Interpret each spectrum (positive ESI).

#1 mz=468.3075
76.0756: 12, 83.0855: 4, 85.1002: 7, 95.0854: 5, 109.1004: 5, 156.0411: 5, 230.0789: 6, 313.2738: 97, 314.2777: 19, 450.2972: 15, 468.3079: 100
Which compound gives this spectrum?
The ion is C22H47NO7P+. Likely class: Glycerophospholipids. Observed at 11.8 min.
Peaks:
- 76.0756 = C3H10NO+
- 83.0855 = C6H11+
- 85.1002 = C6H13+
- 95.0854 = C7H11+
- 109.1004 = C8H13+
- 156.0411 = C3H11NO4P+
- 313.2738 = C19H37O3+
- 450.2972 = C22H45NO6P+ (loss of H2O)
- 468.3079 = precursor

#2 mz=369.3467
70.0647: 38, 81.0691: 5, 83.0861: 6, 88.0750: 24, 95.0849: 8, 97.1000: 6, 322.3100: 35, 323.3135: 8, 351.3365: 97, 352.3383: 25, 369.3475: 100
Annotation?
Likely formula C22H44N2O2 ([M+H]+, ion C22H45N2O2+). Observed at 11.8 min.
Peaks:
- 70.0647 = C4H8N+
- 81.0691 = C6H9+
- 83.0861 = C6H11+
- 88.0750 = C4H10NO+
- 95.0849 = C7H11+
- 97.1000 = C7H13+
- 322.3100 = C21H40NO+ (loss of CH5NO)
- 351.3365 = C22H43N2O+ (loss of H2O)
- 369.3475 = precursor

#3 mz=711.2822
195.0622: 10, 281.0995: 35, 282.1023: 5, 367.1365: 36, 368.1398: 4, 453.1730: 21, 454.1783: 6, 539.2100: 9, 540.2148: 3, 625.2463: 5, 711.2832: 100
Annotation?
The ion is C32H48NaO16+. Observed at 11.9 min.
Peaks:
- 195.0622 = C8H12NaO4+
- 711.2832 = precursor

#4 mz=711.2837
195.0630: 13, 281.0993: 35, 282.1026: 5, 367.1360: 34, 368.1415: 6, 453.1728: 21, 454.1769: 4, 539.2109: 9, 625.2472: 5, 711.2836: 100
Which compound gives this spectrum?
The ion is C32H48NaO16+. Observed at 11.9 min.
Peaks:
- 195.0630 = C8H12NaO4+
- 711.2836 = precursor

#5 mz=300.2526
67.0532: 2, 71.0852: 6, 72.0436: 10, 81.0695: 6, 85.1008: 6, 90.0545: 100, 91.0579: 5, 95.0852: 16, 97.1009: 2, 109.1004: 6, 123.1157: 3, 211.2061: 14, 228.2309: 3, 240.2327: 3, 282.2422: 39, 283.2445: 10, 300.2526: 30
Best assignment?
Likely formula C17H33NO3 ([M+H]+, ion C17H34NO3+). Likely class: Carboxylic acids and derivatives. Observed at 12.2 min.
Peaks:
- 71.0852 = C5H11+
- 72.0436 = C3H6NO+
- 81.0695 = C6H9+
- 85.1008 = C6H13+
- 90.0545 = C3H8NO2+
- 95.0852 = C7H11+
- 109.1004 = C8H13+
- 211.2061 = C14H27O+ (loss of C3H7NO2)
- 282.2422 = C17H32NO2+ (loss of H2O)
- 300.2526 = precursor
Ranked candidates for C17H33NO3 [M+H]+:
- 3-(tetradecanoylamino)propanoic acid, CCCCCCCCCCCCCC(=O)NCCC(=O)O 0.38
- other 0.62

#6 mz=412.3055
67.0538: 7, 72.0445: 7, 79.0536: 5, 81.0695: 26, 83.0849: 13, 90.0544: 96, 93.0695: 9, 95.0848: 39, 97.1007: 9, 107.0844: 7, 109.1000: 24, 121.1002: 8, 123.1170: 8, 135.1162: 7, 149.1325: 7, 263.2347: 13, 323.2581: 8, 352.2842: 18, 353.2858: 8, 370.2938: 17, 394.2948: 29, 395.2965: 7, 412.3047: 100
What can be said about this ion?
The ion is C23H42NO5+. Likely class: Carboxylic acids and derivatives. Observed at 12.3 min.
Peaks:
- 67.0538 = C5H7+
- 72.0445 = C3H6NO+
- 79.0536 = C6H7+
- 81.0695 = C6H9+
- 83.0849 = C6H11+
- 90.0544 = C3H8NO2+
- 93.0695 = C7H9+
- 95.0848 = C7H11+
- 97.1007 = C7H13+
- 107.0844 = C8H11+
- 109.1000 = C8H13+
- 121.1002 = C9H13+
- 123.1170 = C9H15+
- 135.1162 = C10H15+
- 149.1325 = C11H17+
- 263.2347 = C18H31O+
- 323.2581 = C20H35O3+ (loss of C3H7NO2)
- 352.2842 = C21H38NO3+ (loss of C2H4O2)
- 370.2938 = C21H40NO4+ (loss of C2H2O)
- 394.2948 = C23H40NO4+ (loss of H2O)
- 412.3047 = precursor

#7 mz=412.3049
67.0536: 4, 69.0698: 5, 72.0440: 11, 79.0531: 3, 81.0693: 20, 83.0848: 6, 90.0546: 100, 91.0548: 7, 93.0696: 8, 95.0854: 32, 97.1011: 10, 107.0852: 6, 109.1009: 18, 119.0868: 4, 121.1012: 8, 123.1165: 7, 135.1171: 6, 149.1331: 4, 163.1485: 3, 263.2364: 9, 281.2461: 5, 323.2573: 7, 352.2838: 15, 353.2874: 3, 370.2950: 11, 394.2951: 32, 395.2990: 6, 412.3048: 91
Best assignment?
The ion is C23H42NO5+. Likely class: Carboxylic acids and derivatives. Observed at 12.4 min.
Peaks:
- 69.0698 = C5H9+
- 72.0440 = C3H6NO+
- 81.0693 = C6H9+
- 83.0848 = C6H11+
- 90.0546 = C3H8NO2+
- 91.0548 = C7H7+
- 93.0696 = C7H9+
- 95.0854 = C7H11+
- 97.1011 = C7H13+
- 107.0852 = C8H11+
- 109.1009 = C8H13+
- 121.1012 = C9H13+
- 123.1165 = C9H15+
- 135.1171 = C10H15+
- 263.2364 = C18H31O+
- 281.2461 = C18H33O2+
- 323.2573 = C20H35O3+ (loss of C3H7NO2)
- 352.2838 = C21H38NO3+ (loss of C2H4O2)
- 370.2950 = C21H40NO4+ (loss of C2H2O)
- 394.2951 = C23H40NO4+ (loss of H2O)
- 412.3048 = precursor

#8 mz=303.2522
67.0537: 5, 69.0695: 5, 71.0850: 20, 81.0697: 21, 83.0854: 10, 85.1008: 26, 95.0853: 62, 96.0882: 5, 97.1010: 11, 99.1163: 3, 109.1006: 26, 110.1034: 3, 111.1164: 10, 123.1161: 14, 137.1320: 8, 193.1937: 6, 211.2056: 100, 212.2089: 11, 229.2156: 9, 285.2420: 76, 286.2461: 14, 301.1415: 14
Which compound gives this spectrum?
MG 14:0, C17H34O4, [M+H]+ (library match). Branching and the place of the chain on the backbone are not determined. Compound class: monoacylglycerol. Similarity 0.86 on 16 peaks. Observed at 13.0 min.
Peaks:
- 67.0537 = C5H7+
- 69.0695 = C5H9+
- 71.0850 = C5H11+
- 81.0697 = C6H9+
- 83.0854 = C6H11+
- 85.1008 = C6H13+
- 95.0853 = C7H11+
- 97.1010 = C7H13+
- 109.1006 = C8H13+
- 111.1164 = C8H15+
- 123.1161 = C9H15+
- 137.1320 = C10H17+
- 193.1937 = C14H25+
- 211.2056 = C14H27O+ (loss of C3H8O3)
- 229.2156 = C14H29O2+ (loss of C3H6O2)
- 285.2420 = C17H33O3+ (loss of H2O)

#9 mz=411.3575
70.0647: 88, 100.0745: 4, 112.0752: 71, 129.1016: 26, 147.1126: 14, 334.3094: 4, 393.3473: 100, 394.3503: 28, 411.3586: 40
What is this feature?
Likely formula C24H46N2O3 ([M+H]+, ion C24H47N2O3+). Observed at 13.2 min.
Peaks:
- 70.0647 = C4H8N+
- 100.0745 = C5H10NO+
- 112.0752 = C6H10NO+
- 129.1016 = C6H13N2O+
- 147.1126 = C6H15N2O2+
- 393.3473 = C24H45N2O2+ (loss of H2O)
- 411.3586 = precursor

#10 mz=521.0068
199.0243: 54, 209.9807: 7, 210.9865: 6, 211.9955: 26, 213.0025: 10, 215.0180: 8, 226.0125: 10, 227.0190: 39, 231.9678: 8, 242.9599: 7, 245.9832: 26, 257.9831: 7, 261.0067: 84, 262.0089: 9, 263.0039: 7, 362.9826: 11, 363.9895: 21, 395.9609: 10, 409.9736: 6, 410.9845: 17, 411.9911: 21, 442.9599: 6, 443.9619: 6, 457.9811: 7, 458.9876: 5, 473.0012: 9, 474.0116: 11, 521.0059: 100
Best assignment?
Unknown. Observed at 13.5 min.

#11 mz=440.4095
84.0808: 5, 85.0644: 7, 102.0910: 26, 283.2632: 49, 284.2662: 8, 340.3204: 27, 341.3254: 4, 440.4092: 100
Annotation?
Likely formula C27H53NO3 ([M+H]+, ion C27H54NO3+). Likely class: Fatty Acyls. Observed at 13.8 min.
Peaks:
- 84.0808 = C5H10N+
- 85.0644 = C5H9O+
- 102.0910 = C5H12NO+
- 283.2632 = C18H35O2+
- 340.3204 = C21H42NO2+
- 440.4092 = precursor
Ranked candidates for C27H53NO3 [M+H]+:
- CCCCCCCCCCCCCCCC(=O)OCCN1C(C)(C)CC(O)CC1(C)C (in silico) 0.21
- other 0.79

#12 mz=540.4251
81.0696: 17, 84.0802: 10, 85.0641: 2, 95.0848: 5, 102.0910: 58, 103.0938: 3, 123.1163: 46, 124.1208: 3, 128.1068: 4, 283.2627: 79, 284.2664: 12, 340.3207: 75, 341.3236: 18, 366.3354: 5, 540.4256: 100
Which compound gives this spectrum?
Likely formula C31H57NO6 ([M+H]+, ion C31H58NO6+). Likely class: Fatty Acyls. Observed at 14.1 min.
Peaks:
- 81.0696 = C6H9+
- 84.0802 = C5H10N+
- 95.0848 = C7H11+
- 102.0910 = C5H12NO+
- 123.1163 = C9H15+
- 128.1068 = C7H14NO+
- 283.2627 = C18H35O2+
- 340.3207 = C21H42NO2+
- 366.3354 = C23H44NO2+
- 540.4256 = precursor
Ranked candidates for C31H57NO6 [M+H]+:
- CCCCCCCCCCCCCCCC(=O)OCCN1C(C)(C)CC(OC(=O)CCC(=O)O)CC1(C)C (in silico) 0.23
- other 0.77

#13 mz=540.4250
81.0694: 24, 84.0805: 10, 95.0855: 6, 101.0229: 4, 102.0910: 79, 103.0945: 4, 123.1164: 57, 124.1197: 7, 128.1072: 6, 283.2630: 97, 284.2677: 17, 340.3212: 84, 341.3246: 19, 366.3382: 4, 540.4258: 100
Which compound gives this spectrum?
Likely formula C31H57NO6 ([M+H]+, ion C31H58NO6+). Likely class: Fatty Acyls. Observed at 14.3 min.
Peaks:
- 81.0694 = C6H9+
- 84.0805 = C5H10N+
- 95.0855 = C7H11+
- 102.0910 = C5H12NO+
- 123.1164 = C9H15+
- 128.1072 = C7H14NO+
- 283.2630 = C18H35O2+
- 340.3212 = C21H42NO2+
- 540.4258 = precursor
Ranked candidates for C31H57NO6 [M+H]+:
- CCCCCCCCCCCCCCCC(=O)OCCN1C(C)(C)CC(OC(=O)CCC(=O)O)CC1(C)C (in silico) 0.23
- other 0.77

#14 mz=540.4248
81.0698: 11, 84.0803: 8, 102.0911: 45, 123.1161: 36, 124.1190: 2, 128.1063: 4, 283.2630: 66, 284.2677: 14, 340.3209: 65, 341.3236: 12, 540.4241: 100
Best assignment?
Likely formula C31H57NO6 ([M+H]+, ion C31H58NO6+). Likely class: Fatty Acyls. Observed at 14.4 min.
Peaks:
- 81.0698 = C6H9+
- 84.0803 = C5H10N+
- 102.0911 = C5H12NO+
- 123.1161 = C9H15+
- 128.1063 = C7H14NO+
- 283.2630 = C18H35O2+
- 340.3209 = C21H42NO2+
- 540.4241 = precursor
Ranked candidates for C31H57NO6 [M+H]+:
- CCCCCCCCCCCCCCCC(=O)OCCN1C(C)(C)CC(OC(=O)CCC(=O)O)CC1(C)C (in silico) 0.23
- other 0.77

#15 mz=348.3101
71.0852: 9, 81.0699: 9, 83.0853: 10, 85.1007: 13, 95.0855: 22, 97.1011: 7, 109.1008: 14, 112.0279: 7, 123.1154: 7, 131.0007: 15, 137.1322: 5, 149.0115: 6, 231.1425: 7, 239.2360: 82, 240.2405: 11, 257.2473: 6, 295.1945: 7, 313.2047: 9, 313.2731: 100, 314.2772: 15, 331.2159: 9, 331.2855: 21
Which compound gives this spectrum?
C19H38O4, seen as [M+NH4]+: MG 16:0. (monoacylglycerol). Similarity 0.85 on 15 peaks. Observed at 14.6 min.
Peaks:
- 71.0852 = C5H11+
- 81.0699 = C6H9+
- 83.0853 = C6H11+
- 85.1007 = C6H13+
- 95.0855 = C7H11+
- 97.1011 = C7H13+
- 109.1008 = C8H13+
- 123.1154 = C9H15+
- 137.1322 = C10H17+
- 239.2360 = C16H31O+
- 257.2473 = C16H33O2+ (loss of C3H9NO2)
- 313.2731 = C19H37O3+ (loss of H2O + NH3)

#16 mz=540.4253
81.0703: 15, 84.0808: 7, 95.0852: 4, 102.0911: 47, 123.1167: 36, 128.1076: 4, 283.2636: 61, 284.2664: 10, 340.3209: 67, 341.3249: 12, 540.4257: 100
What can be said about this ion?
Likely formula C31H57NO6 ([M+H]+, ion C31H58NO6+). Likely class: Fatty Acyls. Observed at 15.0 min.
Peaks:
- 81.0703 = C6H9+
- 84.0808 = C5H10N+
- 95.0852 = C7H11+
- 102.0911 = C5H12NO+
- 123.1167 = C9H15+
- 283.2636 = C18H35O2+
- 340.3209 = C21H42NO2+
- 540.4257 = precursor
Ranked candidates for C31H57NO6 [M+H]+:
- CCCCCCCCCCCCCCCC(=O)OCCN1C(C)(C)CC(OC(=O)CCC(=O)O)CC1(C)C (in silico) 0.23
- other 0.77

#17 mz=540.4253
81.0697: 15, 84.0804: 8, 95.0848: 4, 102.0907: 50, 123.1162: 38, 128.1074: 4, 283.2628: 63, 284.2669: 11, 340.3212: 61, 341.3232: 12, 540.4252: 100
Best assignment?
Likely formula C31H57NO6 ([M+H]+, ion C31H58NO6+). Likely class: Fatty Acyls. Observed at 15.0 min.
Peaks:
- 81.0697 = C6H9+
- 84.0804 = C5H10N+
- 95.0848 = C7H11+
- 102.0907 = C5H12NO+
- 123.1162 = C9H15+
- 128.1074 = C7H14NO+
- 283.2628 = C18H35O2+
- 340.3212 = C21H42NO2+
- 540.4252 = precursor
Ranked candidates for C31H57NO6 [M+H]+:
- CCCCCCCCCCCCCCCC(=O)OCCN1C(C)(C)CC(OC(=O)CCC(=O)O)CC1(C)C (in silico) 0.23
- other 0.77

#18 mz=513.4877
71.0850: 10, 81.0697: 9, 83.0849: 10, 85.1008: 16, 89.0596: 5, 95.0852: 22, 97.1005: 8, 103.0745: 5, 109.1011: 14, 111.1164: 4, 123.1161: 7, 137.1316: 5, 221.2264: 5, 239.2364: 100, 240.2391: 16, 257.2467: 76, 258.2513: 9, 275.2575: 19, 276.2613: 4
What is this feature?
The ion is C32H65O4+. Likely class: Fatty Acyls. Observed at 15.8 min.
Peaks:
- 71.0850 = C5H11+
- 81.0697 = C6H9+
- 83.0849 = C6H11+
- 85.1008 = C6H13+
- 95.0852 = C7H11+
- 97.1005 = C7H13+
- 103.0745 = C5H11O2+
- 109.1011 = C8H13+
- 123.1161 = C9H15+
- 137.1316 = C10H17+
- 221.2264 = C16H29+
- 239.2364 = C16H31O+
- 257.2467 = C16H33O2+
- 275.2575 = C16H35O3+

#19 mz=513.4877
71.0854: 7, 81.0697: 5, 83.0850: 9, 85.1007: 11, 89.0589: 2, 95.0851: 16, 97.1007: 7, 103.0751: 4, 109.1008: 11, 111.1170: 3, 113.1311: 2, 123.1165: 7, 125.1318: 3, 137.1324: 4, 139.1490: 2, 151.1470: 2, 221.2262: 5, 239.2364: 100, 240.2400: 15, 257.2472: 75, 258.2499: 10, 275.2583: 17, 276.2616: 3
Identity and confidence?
The ion is C32H65O4+. Likely class: Fatty Acyls. Observed at 15.8 min.
Peaks:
- 71.0854 = C5H11+
- 81.0697 = C6H9+
- 83.0850 = C6H11+
- 85.1007 = C6H13+
- 95.0851 = C7H11+
- 97.1007 = C7H13+
- 103.0751 = C5H11O2+
- 109.1008 = C8H13+
- 123.1165 = C9H15+
- 137.1324 = C10H17+
- 221.2262 = C16H29+
- 239.2364 = C16H31O+
- 257.2472 = C16H33O2+
- 275.2583 = C16H35O3+

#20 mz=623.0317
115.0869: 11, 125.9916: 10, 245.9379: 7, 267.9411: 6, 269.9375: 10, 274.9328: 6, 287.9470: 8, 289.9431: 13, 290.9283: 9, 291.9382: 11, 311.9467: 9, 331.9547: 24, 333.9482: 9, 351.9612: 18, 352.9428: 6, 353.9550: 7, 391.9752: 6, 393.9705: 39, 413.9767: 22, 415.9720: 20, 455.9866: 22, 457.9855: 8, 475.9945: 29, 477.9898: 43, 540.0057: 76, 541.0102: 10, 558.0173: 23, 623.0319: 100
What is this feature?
Unassigned. Observed at 15.9 min.

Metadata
Species: Burkholderia cenocepacia
Instrument: impact II
Preparation in this study: Cultures extracted with ethyl acetate or C18 SPE; extracts analysed by UPLC-HRMS/MS on a Bruker impact II in positive mode.
Medium: M9 minimal medium
Genotype: wild type
Extract: ethyl acetate
Method: positive mode, impact II
Strain: J2315
Data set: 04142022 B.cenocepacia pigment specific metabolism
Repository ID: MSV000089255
